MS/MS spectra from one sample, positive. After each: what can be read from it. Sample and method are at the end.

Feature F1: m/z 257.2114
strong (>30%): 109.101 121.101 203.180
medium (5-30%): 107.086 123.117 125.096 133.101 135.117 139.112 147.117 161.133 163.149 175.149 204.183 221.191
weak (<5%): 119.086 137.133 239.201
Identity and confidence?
Tentative composition C15H29O3+. tR 411 s.
Annotated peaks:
- 107.086: C8H11+
- 109.101: C8H13+
- 119.086: C9H11+
- 121.101: C9H13+
- 123.117: C9H15+
- 125.096: C8H13O+
- 133.101: C10H13+
- 135.117: C10H15+
- 137.133: C10H17+
- 139.112: C9H15O+
- 161.133: C12H17+ (loss of C3H12O3)
- 163.149: C12H19+ (loss of C3H10O3)
- 175.149: C13H19+ (loss of C2H10O3)
- 203.180: C15H23+ (loss of 3 H2O)
- 221.191: C15H25O+ (loss of 2 H2O)
- 239.201: C15H27O2+ (loss of H2O)

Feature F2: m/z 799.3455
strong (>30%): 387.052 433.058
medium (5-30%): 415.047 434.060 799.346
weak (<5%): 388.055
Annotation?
Not annotated. tR 484 s.

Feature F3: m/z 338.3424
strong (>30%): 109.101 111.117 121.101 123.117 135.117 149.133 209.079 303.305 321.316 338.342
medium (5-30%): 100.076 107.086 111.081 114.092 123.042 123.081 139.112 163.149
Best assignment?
Tentative: FA 22:1 amide (C22H43NO, [M+H]+). Double-bond position and branching are not determined. tR 500 s.
Annotated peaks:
- 100.076: C5H10NO+
- 107.086: C8H11+
- 109.101: C8H13+
- 111.117: C8H15+
- 114.092: C6H12NO+
- 121.101: C9H13+
- 123.117: C9H15+
- 135.117: C10H15+
- 139.112: C9H15O+
- 149.133: C11H17+
- 163.149: C12H19+
- 303.305: C22H39+ (loss of H2O + NH3)
- 321.316: C22H41O+ (loss of NH3)
- 338.342: precursor

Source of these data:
Species: Streptomyces sp.
MS platform: Q Exactive
Study design: Culture extracts of about 100 Streptomyces strains grown on ISP-2 agar medium were profiled by untargeted LC-MS/MS to expand public MS/MS data on actinomycete natural products. The design is a survey of many strains, with no treatment comparison.
Run details: material: culture extract; extract: methanol; medium: ISP-2 agar; time: 14 days; method: C18 reversed phase, positive mode DDA, Q Exactive
Project: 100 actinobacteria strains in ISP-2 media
